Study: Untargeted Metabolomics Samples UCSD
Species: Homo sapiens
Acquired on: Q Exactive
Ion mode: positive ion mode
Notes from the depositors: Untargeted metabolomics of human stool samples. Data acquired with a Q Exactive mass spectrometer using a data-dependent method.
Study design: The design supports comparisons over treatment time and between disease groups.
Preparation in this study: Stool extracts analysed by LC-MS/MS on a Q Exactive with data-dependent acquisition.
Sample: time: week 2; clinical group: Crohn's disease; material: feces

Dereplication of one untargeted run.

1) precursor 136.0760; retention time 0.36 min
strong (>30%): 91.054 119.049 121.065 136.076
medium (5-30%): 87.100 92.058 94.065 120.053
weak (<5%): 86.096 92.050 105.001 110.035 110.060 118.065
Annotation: The ion is C8H10NO+. May be an in-source fragment.
Peak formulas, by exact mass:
- m/z 91.054 C7H7+ (CH3NO lost)
- m/z 92.050 C6H6N+ (C2H4O lost)
- m/z 94.065 C6H8N+ (C2H2O lost)
- m/z 119.049 C8H7O+ (NH3 lost)
- m/z 136.076 C8H10NO+ precursor

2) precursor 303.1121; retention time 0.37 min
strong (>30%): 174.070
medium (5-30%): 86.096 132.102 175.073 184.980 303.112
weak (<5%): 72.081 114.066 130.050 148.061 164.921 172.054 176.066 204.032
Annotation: The ion is C11H19N4O4S+.
Peak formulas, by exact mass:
- m/z 86.096 C5H12N+
- m/z 132.102 C6H14NO2+
- m/z 172.054 C6H10N3OS+
- m/z 174.070 C6H12N3OS+
- m/z 204.032 C7H10NO4S+ (C4H9N3 lost)
- m/z 303.112 C11H19N4O4S+ precursor

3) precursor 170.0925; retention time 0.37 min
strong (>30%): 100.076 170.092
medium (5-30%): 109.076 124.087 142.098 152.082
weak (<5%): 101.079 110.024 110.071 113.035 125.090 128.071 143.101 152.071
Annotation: Likely formula C7H11N3O2 ([M+H]+, ion C7H12N3O2+).
Peak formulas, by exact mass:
- m/z 100.076 C5H10NO+ (C2H2N2O lost)
- m/z 109.076 C6H9N2+ (CH3NO2 lost)
- m/z 110.071 C5H8N3+ (C2H4O2 lost)
- m/z 124.087 C6H10N3+ (CH2O2 lost)
- m/z 142.098 C6H12N3O+ (CO lost)
- m/z 152.082 C7H10N3O+ (H2O lost)
- m/z 170.092 C7H12N3O2+ precursor

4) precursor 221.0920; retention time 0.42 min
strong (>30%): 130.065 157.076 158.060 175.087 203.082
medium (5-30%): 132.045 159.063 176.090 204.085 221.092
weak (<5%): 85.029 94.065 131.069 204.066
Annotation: Likely formula C11H12N2O3 ([M+H]+, ion C11H13N2O3+).
Possible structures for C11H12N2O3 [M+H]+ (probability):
- Oxindolylalanine, NC(CC1C(=O)Nc2ccccc21)C(=O)O 33%
- O=C(O)C1CC2(O)c3ccccc3NC2N1 12%
- O=CC1CC2(O)c3ccccc3NC2(O)N1 5%
- none of these 50%
Peak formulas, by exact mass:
- m/z 85.029 C4H5O2+
- m/z 130.065 C9H8N+ (C2H5NO3 lost)
- m/z 132.045 C8H6NO+ (C3H7NO2 lost)
- m/z 157.076 C10H9N2+ (CH2O2 + H2O lost)
- m/z 158.060 C10H8NO+ (CH5NO2 lost)
- m/z 175.087 C10H11N2O+ (CH2O2 lost)
- m/z 203.082 C11H11N2O2+ (H2O lost)
- m/z 221.092 C11H13N2O3+ precursor

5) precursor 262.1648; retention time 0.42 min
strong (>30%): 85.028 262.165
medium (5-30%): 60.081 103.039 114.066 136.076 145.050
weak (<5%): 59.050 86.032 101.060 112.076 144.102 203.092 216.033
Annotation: CAR 5:0;O, C12H23NO5, [M+H]+; acylcarnitine by its class-specific fragments. The places of the oxygens and of any double bond are not determined.
Peak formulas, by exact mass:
- m/z 60.081 C3H10N+
- m/z 85.028 C4H5O2+
- m/z 101.060 C5H9O2+
- m/z 103.039 C4H7O3+
- m/z 136.076 C8H10NO+
- m/z 145.050 C6H9O4+
- m/z 203.092 C9H15O5+ (C3H9N lost)
- m/z 262.165 C12H24NO5+ precursor

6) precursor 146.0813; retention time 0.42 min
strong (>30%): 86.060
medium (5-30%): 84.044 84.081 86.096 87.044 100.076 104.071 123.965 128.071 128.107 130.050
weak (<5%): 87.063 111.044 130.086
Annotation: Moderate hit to 4-acetamidobutanoate, CC(=O)NCCCC(=O)O; C6H11NO3 as [M+H]+. The formula is firmer than the structure.
Peak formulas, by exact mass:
- m/z 84.081 C5H10N+ (CH2O3 lost)
- m/z 86.060 C4H8NO+ (C2H4O2 lost)
- m/z 87.044 C4H7O2+ (C2H5NO lost)
- m/z 104.071 C4H10NO2+ (C2H2O lost)

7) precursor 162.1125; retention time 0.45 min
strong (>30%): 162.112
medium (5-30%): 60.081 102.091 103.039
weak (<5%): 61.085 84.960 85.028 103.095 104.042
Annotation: The ion is C7H16NO3+.
Peak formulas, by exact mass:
- m/z 60.081 C3H10N+
- m/z 85.028 C4H5O2+ (C3H11NO lost)
- m/z 102.091 C5H12NO+ (C2H4O2 lost)
- m/z 103.039 C4H7O3+ (C3H9N lost)
- m/z 162.112 C7H16NO3+ precursor

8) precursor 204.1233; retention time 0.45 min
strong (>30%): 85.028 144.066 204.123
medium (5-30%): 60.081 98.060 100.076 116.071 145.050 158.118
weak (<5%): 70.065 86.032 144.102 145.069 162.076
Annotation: The ion is C9H18NO4+.
Peak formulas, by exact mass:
- m/z 60.081 C3H10N+
- m/z 85.028 C4H5O2+
- m/z 98.060 C5H8NO+
- m/z 100.076 C5H10NO+
- m/z 116.071 C5H10NO2+ (C4H8O2 lost)
- m/z 144.066 C6H10NO3+ (C3H8O lost)
- m/z 145.050 C6H9O4+ (C3H9N lost)
- m/z 158.118 C8H16NO2+ (CH2O2 lost)
- m/z 204.123 C9H18NO4+ precursor

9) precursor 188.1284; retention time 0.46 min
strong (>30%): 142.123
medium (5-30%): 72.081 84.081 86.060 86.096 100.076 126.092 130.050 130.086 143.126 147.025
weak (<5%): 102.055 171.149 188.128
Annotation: Likely formula C9H17NO3 ([M+H]+, ion C9H18NO3+).
Possible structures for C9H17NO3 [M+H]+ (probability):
- 4-methyl-2-(propanoylamino)pentanoic acid, CCC(=O)NC(CC(C)C)C(=O)O 5%
- 4-methyl-2-(2-oxopropylamino)pentanoic acid, CC(=O)CNC(CC(C)C)C(=O)O 5%
- 3-methyl-2-(propanoylamino)pentanoic acid, CCC(=O)NC(C(=O)O)C(C)CC (in silico) 4%
- none of these 86%
Peak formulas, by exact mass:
- m/z 72.081 C4H10N+
- m/z 84.081 C5H10N+
- m/z 86.060 C4H8NO+
- m/z 86.096 C5H12N+
- m/z 100.076 C5H10NO+ (C4H8O2 lost)
- m/z 102.055 C4H8NO2+ (C5H10O lost)
- m/z 126.092 C7H12NO+ (C2H6O2 lost)
- m/z 130.050 C5H8NO3+ (C4H10 lost)
- m/z 130.086 C6H12NO2+ (C3H6O lost)
- m/z 142.123 C8H16NO+ (CH2O2 lost)
- m/z 188.128 C9H18NO3+ precursor

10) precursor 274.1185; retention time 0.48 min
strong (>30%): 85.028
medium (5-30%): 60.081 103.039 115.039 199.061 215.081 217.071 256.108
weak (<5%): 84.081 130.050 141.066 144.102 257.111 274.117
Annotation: Level 4: C14H15N3O3 | [M+H]+.
Peak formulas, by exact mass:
- m/z 60.081 C3H10N+
- m/z 85.028 C4H5O2+
- m/z 103.039 C4H7O3+
- m/z 115.039 C5H7O3+
- m/z 141.066 C6H9N2O2+
- m/z 215.081 C12H11N2O2+ (C2H5NO lost)
- m/z 256.108 C14H14N3O2+ (H2O lost)
- m/z 274.117 C14H16N3O3+ precursor

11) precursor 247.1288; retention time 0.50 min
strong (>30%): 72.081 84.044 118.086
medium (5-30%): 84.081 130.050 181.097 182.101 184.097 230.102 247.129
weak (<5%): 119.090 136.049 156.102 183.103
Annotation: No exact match. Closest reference: gamma-Glutamylleucine, CC(C)CC(NC(=O)CCC(N)C(=O)O)C(=O)O ([M+H]+ 261.1445), shifted by -14.0157 (-CH2). Ion C10H19N2O5+, neutral C10H18N2O5. Reads as one CH2 fewer (demethylated form or lower homolog). The formula is firmer than the structure.
Peak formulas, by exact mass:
- m/z 72.081 C4H10N+
- m/z 84.044 C4H6NO+
- m/z 118.086 C5H12NO2+
- m/z 130.050 C5H8NO3+
- m/z 156.102 C8H14NO2+ (C2H5NO3 lost)
- m/z 184.097 C9H14NO3+ (CH5NO2 lost)
- m/z 230.102 C10H16NO5+ (NH3 lost)
- m/z 247.129 C10H19N2O5+ precursor

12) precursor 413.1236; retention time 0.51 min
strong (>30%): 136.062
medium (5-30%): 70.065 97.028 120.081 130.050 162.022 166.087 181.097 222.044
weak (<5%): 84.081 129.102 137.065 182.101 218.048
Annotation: Likely formula C15H20N6O6S ([M+H]+, ion C15H21N6O6S+). Class: 5'-deoxyribonucleosides.
Possible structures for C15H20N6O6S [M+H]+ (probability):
- CC(=O)NC(CSCC1OC(n2cnc3c(N)ncnc32)C(O)C1O)C(=O)O (in silico) 22%
- none of these 78%
Peak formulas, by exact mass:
- m/z 70.065 C4H8N+
- m/z 84.081 C5H10N+
- m/z 97.028 C5H5O2+
- m/z 120.081 C8H10N+
- m/z 129.102 C6H13N2O+
- m/z 130.050 C5H8NO3+
- m/z 136.062 C5H6N5+
- m/z 162.022 C5H8NO3S+
- m/z 166.087 C9H12NO2+
- m/z 181.097 C9H13N2O2+
- m/z 218.048 C8H12NO4S+

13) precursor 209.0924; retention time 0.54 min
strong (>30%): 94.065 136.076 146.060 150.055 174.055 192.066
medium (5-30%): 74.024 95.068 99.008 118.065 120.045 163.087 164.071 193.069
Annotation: Neutral formula C10H12N2O3 ([M+H]+); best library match Kynurenine, SMILES Nc1ccccc1C(=O)CC(N)C(=O)O.
Peak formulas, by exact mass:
- m/z 74.024 C2H4NO2+
- m/z 94.065 C6H8N+ (*c1ccccc1N)
- m/z 99.008 C4H3O3+
- m/z 118.065 C8H8N+ (C2H5NO3 lost)
- m/z 120.045 C7H6NO+ (*C(=O)c1ccccc1N)
- m/z 136.076 C8H10NO+ (*CC(=O)c1ccccc1N)
- m/z 146.060 C9H8NO+ (CH5NO2 lost)
- m/z 150.055 C8H8NO2+ (C2H5NO lost)
- m/z 163.087 C9H11N2O+ (CH2O2 lost)
- m/z 164.071 C9H10NO2+ (CH3NO lost)
- m/z 174.055 C10H8NO2+ (H2O + NH3 lost)
- m/z 192.066 C10H10NO3+ (NH3 lost)

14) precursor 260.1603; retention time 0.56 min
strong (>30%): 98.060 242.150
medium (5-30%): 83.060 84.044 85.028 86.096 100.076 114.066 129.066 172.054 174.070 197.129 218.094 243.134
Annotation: Likely formula C11H21N3O4 ([M+H]+, ion C11H22N3O4+).
Possible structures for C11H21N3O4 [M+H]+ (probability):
- Gln-Ile, CCC(C)C(NC(=O)C(N)CCC(N)=O)C(=O)O 6%
- Gln-Leu, CC(C)CC(NC(=O)C(N)CCC(N)=O)C(=O)O 5%
- none of these 89%
Peak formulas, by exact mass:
- m/z 83.060 C4H7N2+
- m/z 84.044 C4H6NO+
- m/z 85.028 C4H5O2+
- m/z 86.096 C5H12N+
- m/z 98.060 C5H8NO+
- m/z 100.076 C5H10NO+
- m/z 114.066 C4H8N3O+
- m/z 129.066 C5H9N2O2+
- m/z 197.129 C10H17N2O2+ (CH5NO2 lost)
- m/z 242.150 C11H20N3O3+ (H2O lost)
- m/z 243.134 C11H19N2O4+ (NH3 lost)

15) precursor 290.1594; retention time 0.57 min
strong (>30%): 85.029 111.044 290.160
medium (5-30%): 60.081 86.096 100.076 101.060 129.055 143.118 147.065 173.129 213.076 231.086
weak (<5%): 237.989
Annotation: acylcarnitine; CAR 6:1;O2; C13H23NO6; [M+H]+.
Peak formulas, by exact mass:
- m/z 60.081 C3H10N+
- m/z 85.029 C4H5O2+
- m/z 86.096 C5H12N+
- m/z 100.076 C5H10NO+
- m/z 101.060 C5H9O2+
- m/z 111.044 C6H7O2+
- m/z 129.055 C6H9O3+
- m/z 147.065 C6H11O4+
- m/z 213.076 C10H13O5+ (C3H11NO lost)
- m/z 231.086 C10H15O6+ (C3H9N lost)
- m/z 290.160 C13H24NO6+ precursor

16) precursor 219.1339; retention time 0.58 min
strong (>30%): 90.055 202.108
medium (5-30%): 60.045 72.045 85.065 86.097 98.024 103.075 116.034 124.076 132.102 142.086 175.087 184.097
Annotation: Likely formula C9H18N2O4 ([M+H]+, ion C9H19N2O4+).
Possible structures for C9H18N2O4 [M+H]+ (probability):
- Pantothenamide, CC(C)(CO)C(O)C(=O)NCCC(N)=O 47%
- CC(C)(CN)C(O)C(=O)NCCC(=O)O 4%
- none of these 49%
Peak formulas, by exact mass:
- m/z 60.045 C2H6NO+
- m/z 72.045 C3H6NO+
- m/z 85.065 C5H9O+
- m/z 86.097 C5H12N+
- m/z 90.055 C3H8NO2+
- m/z 98.024 C4H4NO2+
- m/z 103.075 C5H11O2+
- m/z 116.034 C4H6NO3+
- m/z 124.076 C7H10NO+ (C2H9NO3 lost)
- m/z 132.102 C6H14NO2+ (C3H5NO2 lost)
- m/z 142.086 C7H12NO2+ (C2H7NO2 lost)
- m/z 184.097 C9H14NO3+ (H2O + NH3 lost)
- m/z 202.108 C9H16NO4+ (NH3 lost)

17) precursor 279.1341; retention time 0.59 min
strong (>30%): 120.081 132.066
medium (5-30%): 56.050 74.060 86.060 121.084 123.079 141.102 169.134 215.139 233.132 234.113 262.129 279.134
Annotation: Likely formula C14H18N2O4 ([M+H]+, ion C14H19N2O4+).
Possible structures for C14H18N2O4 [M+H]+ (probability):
- NC(Cc1ccccc1)C(=O)N1CC(O)CC1C(=O)O 39%
- none of these 61%
Peak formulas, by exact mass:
- m/z 56.050 C3H6N+
- m/z 74.060 C3H8NO+
- m/z 86.060 C4H8NO+
- m/z 120.081 C8H10N+
- m/z 132.066 C5H10NO3+
- m/z 141.102 C7H13N2O+
- m/z 234.113 C13H16NO3+ (CH3NO lost)
- m/z 279.134 C14H19N2O4+ precursor

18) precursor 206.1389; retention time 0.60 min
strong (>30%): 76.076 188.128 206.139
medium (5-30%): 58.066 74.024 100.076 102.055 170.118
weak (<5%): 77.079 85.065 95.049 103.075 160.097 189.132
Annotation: Level 2: Dexpanthenol | C9H19NO4 | [M+H]+ | CC(C)(CO)C(O)C(=O)NCCCO.
Peak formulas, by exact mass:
- m/z 58.066 C3H8N+
- m/z 74.024 C2H4NO2+
- m/z 76.076 C3H10NO+
- m/z 85.065 C5H9O+
- m/z 95.049 C6H7O+
- m/z 102.055 C4H8NO2+ (*C(=O)NCCCO)
- m/z 103.075 C5H11O2+ (*C(O)C(C)(C)CO)
- m/z 170.118 C9H16NO2+ (2 H2O lost)
- m/z 188.128 C9H18NO3+ (H2O lost)
- m/z 206.139 C9H20NO4+ precursor

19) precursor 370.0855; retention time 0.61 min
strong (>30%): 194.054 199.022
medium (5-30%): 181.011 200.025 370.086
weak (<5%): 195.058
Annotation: Likely formula C12H17N3O9 ([M+Na]+, ion C12H17N3NaO9+).
Possible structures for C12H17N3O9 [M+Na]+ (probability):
- Cc1ncc([N+](=O)[O-])n1CCOC1OC(C(=O)O)C(O)C(O)C1O 48%
- CCn1c([N+](=O)[O-])cnc1COC1OC(C(=O)O)C(O)C(O)C1O 4%
- none of these 48%
Peak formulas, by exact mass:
- m/z 181.011 C6H6NaO5+
- m/z 194.054 C6H9N3NaO3+
- m/z 199.022 C6H8NaO6+
- m/z 370.086 C12H17N3NaO9+ precursor

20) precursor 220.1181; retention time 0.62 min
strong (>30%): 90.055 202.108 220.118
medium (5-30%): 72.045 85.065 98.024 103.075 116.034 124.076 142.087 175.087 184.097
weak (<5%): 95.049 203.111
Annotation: [M+H]+ of pantothenic acid (C9H17NO5); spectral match. CC(C)(CO)C(O)C(=O)NCCC(=O)O.
Peak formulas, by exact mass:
- m/z 72.045 C3H6NO+
- m/z 85.065 C5H9O+
- m/z 90.055 C3H8NO2+
- m/z 95.049 C6H7O+
- m/z 98.024 C4H4NO2+
- m/z 103.075 C5H11O2+ (*C(O)C(C)(C)CO)
- m/z 116.034 C4H6NO3+ (*C(=O)NCCC(=O)O)
- m/z 124.076 C7H10NO+ (C2H8O4 lost)
- m/z 142.087 C7H12NO2+ (C2H6O3 lost)
- m/z 184.097 C9H14NO3+ (2 H2O lost)
- m/z 202.108 C9H16NO4+ (H2O lost)
- m/z 220.118 C9H18NO5+ precursor

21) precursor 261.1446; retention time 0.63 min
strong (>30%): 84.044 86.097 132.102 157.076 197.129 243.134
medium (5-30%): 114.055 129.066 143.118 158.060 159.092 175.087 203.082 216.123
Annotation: Likely formula C11H20N2O5 ([M+H]+, ion C11H21N2O5+).
Possible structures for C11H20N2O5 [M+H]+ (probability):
- glutamylisoleucine, CCC(C)C(NC(=O)C(N)CCC(=O)O)C(=O)O 25%
- Glu-Leu, CC(C)CC(NC(=O)C(N)CCC(=O)O)C(=O)O 6%
- none of these 69%
Peak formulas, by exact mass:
- m/z 84.044 C4H6NO+
- m/z 86.097 C5H12N+
- m/z 114.055 C5H8NO2+
- m/z 129.066 C5H9N2O2+
- m/z 132.102 C6H14NO2+
- m/z 143.118 C7H15N2O+
- m/z 157.076 C10H9N2+
- m/z 158.060 C10H8NO+
- m/z 159.092 C10H11N2+
- m/z 175.087 C10H11N2O+ (CH10O4 lost)
- m/z 197.129 C10H17N2O2+ (CH2O2 + H2O lost)
- m/z 216.123 C10H18NO4+ (CH3NO lost)
- m/z 243.134 C11H19N2O4+ (H2O lost)

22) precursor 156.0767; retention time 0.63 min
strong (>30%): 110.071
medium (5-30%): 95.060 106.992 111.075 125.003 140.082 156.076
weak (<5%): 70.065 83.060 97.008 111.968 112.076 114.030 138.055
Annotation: C6H9N3O2, seen as [M+H]+; assigned to histidine, NC(Cc1c[nH]cn1)C(=O)O.
Possible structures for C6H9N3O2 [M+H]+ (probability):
- histidine, NC(Cc1c[nH]cn1)C(=O)O 93%
- none of these 7%
Peak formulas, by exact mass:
- m/z 95.060 C5H7N2+ (CH3NO2 lost)
- m/z 110.071 C5H8N3+ histidine immonium
- m/z 114.030 C3H4N3O2+ (C3H6 lost)
- m/z 156.076 C6H10N3O2+ precursor

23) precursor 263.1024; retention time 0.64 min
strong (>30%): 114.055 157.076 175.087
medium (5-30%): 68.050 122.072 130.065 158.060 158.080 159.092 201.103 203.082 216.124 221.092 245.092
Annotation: Likely formula C13H14N2O4 ([M+H]+, ion C13H15N2O4+).
Possible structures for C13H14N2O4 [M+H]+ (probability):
- CC(=O)N1C(C(=O)O)CC2(O)c3ccccc3NC12 45%
- O-acetyl tryptophol, CC(=O)OC(=O)C(N)Cc1cn(O)c2ccccc12 7%
- 2-acetamido-3-(1-hydroxyindol-3-yl)propanoic acid, CC(=O)NC(Cc1cn(O)c2ccccc12)C(=O)O 5%
- none of these 43%
Peak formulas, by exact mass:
- m/z 68.050 C4H6N+
- m/z 114.055 C5H8NO2+
- m/z 130.065 C9H8N+
- m/z 157.076 C10H9N2+
- m/z 158.060 C10H8NO+
- m/z 159.092 C10H11N2+
- m/z 175.087 C10H11N2O+ (C3H4O3 lost)
- m/z 201.103 C12H13N2O+ (CH2O3 lost)
- m/z 203.082 C11H11N2O2+ (C2H4O2 lost)
- m/z 221.092 C11H13N2O3+ (C2H2O lost)
- m/z 245.092 C13H13N2O3+ (H2O lost)

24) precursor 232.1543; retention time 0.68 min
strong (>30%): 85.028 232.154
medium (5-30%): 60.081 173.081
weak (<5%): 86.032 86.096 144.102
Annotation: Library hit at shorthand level: CAR 4:0 | C11H21NO4 | [M+H]+. Branching and the place of the chain on the backbone are not determined.
Peak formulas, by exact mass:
- m/z 60.081 C3H10N+
- m/z 85.028 C4H5O2+
- m/z 144.102 C7H14NO2+ (C4H8O2 lost)
- m/z 173.081 C8H13O4+ (C3H9N lost)
- m/z 232.154 C11H22NO4+ precursor

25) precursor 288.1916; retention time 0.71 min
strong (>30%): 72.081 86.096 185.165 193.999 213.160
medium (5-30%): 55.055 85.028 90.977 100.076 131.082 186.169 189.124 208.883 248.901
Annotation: Likely formula C13H25N3O4 ([M+H]+, ion C13H26N3O4+).
Possible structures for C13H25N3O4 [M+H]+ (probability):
- Ile-Val-Gly, CCC(C)C(N)C(=O)NC(C(=O)NCC(=O)O)C(C)C 43%
- Val-Ile-Gly, CCC(C)C(NC(=O)C(N)C(C)C)C(=O)NCC(=O)O 4%
- none of these 53%
Peak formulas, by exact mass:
- m/z 55.055 C4H7+
- m/z 72.081 C4H10N+
- m/z 85.028 C4H5O2+
- m/z 86.096 C5H12N+
- m/z 100.076 C5H10NO+
- m/z 131.082 C5H11N2O2+
- m/z 185.165 C10H21N2O+
- m/z 189.124 C8H17N2O3+ (C5H9NO lost)
- m/z 213.160 C11H21N2O2+ (C2H5NO2 lost)

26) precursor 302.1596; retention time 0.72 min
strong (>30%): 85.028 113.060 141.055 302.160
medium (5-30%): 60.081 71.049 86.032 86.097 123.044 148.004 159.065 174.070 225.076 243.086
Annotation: Lipid: CAR 7:2;O2 (C14H23NO6, [M+H]+).
Peak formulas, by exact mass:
- m/z 60.081 C3H10N+
- m/z 71.049 C4H7O+
- m/z 85.028 C4H5O2+
- m/z 86.097 C5H12N+
- m/z 113.060 C6H9O2+
- m/z 123.044 C7H7O2+
- m/z 141.055 C7H9O3+
- m/z 159.065 C7H11O4+
- m/z 225.076 C11H13O5+ (C3H11NO lost)
- m/z 243.086 C11H15O6+ (C3H9N lost)
- m/z 302.160 C14H24NO6+ precursor

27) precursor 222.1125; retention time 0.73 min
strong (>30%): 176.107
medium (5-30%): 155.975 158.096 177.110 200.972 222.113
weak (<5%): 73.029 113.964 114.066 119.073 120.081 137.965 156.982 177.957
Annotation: Likely formula C12H15NO3 ([M+H]+, ion C12H16NO3+).
Possible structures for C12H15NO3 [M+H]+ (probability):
- 2-(2-oxopropylamino)-3-phenylpropanoic acid, CC(=O)CNC(Cc1ccccc1)C(=O)O 15%
- none of these 85%
Peak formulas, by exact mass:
- m/z 158.096 C11H12N+ (CH2O2 + H2O lost)
- m/z 176.107 C11H14NO+ (CH2O2 lost)
- m/z 222.113 C12H16NO3+ precursor

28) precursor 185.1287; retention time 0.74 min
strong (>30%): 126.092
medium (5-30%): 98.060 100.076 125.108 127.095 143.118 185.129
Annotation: The ion is C9H17N2O2+.
Peak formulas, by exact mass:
- m/z 98.060 C5H8NO+ (C4H9NO lost)
- m/z 100.076 C5H10NO+ (C4H7NO lost)
- m/z 125.108 C7H13N2+ (C2H4O2 lost)
- m/z 126.092 C7H12NO+ (C2H5NO lost)
- m/z 143.118 C7H15N2O+ (C2H2O lost)
- m/z 185.129 C9H17N2O2+ precursor

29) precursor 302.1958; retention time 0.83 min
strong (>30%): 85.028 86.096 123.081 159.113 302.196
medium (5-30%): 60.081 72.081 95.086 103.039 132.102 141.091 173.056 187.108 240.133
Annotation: acylcarnitine; CAR 8:1;O; C15H27NO5; [M+H]+.
Peak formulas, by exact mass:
- m/z 60.081 C3H10N+
- m/z 72.081 C4H10N+
- m/z 85.028 C4H5O2+
- m/z 86.096 C5H12N+
- m/z 95.086 C7H11+
- m/z 103.039 C4H7O3+
- m/z 123.081 C8H11O+
- m/z 132.102 C6H14NO2+
- m/z 141.091 C8H13O2+
- m/z 302.196 C15H28NO5+ precursor

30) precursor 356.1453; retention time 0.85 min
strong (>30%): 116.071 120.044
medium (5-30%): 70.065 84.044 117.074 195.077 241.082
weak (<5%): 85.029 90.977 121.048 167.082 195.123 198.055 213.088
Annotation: The ion is C15H22N3O7+.
Possible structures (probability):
- Glu-Glu-Pro, NC(CCC(=O)O)C(=O)NC(CCC(=O)O)C(=O)N1CCCC1C(=O)O as [M+H-H2O]+ 18%
- O=C(O)CCC(NC(=O)C1CCC(=O)N1)C(=O)N1CCCC1C(=O)O as [M+H]+ (in silico) 13%
- none of these 69%
Peak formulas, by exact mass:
- m/z 70.065 C4H8N+
- m/z 84.044 C4H6NO+
- m/z 85.029 C4H5O2+
- m/z 116.071 C5H10NO2+
- m/z 120.044 C7H6NO+
- m/z 167.082 C8H11N2O2+
- m/z 195.077 C9H11N2O3+
- m/z 213.088 C9H13N2O4+
- m/z 241.082 C10H13N2O5+

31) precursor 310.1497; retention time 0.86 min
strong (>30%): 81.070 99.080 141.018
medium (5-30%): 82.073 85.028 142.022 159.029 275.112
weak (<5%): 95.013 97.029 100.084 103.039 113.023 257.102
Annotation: Likely formula C12H20O8 ([M+NH4]+, ion C12H24NO8+).
Possible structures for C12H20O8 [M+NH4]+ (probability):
- O=C(O)C1OC(OC2CCCCC2O)C(O)C(O)C1O 10%
- O=C(O)C1OC(OC2CCC(O)CC2)C(O)C(O)C1O (in silico) 4%
- none of these 86%
Peak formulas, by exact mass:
- m/z 81.070 C6H9+
- m/z 85.028 C4H5O2+
- m/z 99.080 C6H11O+
- m/z 141.018 C6H5O4+
- m/z 159.029 C6H7O5+
- m/z 275.112 C12H19O7+ (H2O + NH3 lost)

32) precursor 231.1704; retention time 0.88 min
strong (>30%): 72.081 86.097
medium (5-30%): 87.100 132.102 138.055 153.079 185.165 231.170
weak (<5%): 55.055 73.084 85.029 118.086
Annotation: Formula C11H22N2O3, ion [M+H]+. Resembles ValylIsoleucine (CCC(C)C(NC(=O)C(N)C(C)C)C(=O)O) but not peak for peak; possibly an isomer. Could also be Leucylvaline (CC(C)CC(N)C(=O)NC(C(=O)O)C(C)C).
Peak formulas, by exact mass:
- m/z 55.055 C4H7+
- m/z 72.081 C4H10N+
- m/z 86.097 C5H12N+
- m/z 132.102 C6H14NO2+ (C5H9NO lost)
- m/z 185.165 C10H21N2O+ (CH2O2 lost)
- m/z 231.170 C11H23N2O3+ precursor

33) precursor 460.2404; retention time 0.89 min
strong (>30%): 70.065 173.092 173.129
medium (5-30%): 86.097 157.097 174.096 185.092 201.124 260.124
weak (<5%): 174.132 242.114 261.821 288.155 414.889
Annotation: Likely formula C19H33N5O8 ([M+H]+, ion C19H34N5O8+).
Peak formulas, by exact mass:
- m/z 70.065 C4H8N+
- m/z 86.097 C5H12N+
- m/z 157.097 C7H13N2O2+
- m/z 173.092 C7H13N2O3+
- m/z 173.129 C8H17N2O2+
- m/z 185.092 C8H13N2O3+
- m/z 201.124 C9H17N2O3+
- m/z 242.114 C10H16N3O4+
- m/z 260.124 C10H18N3O5+
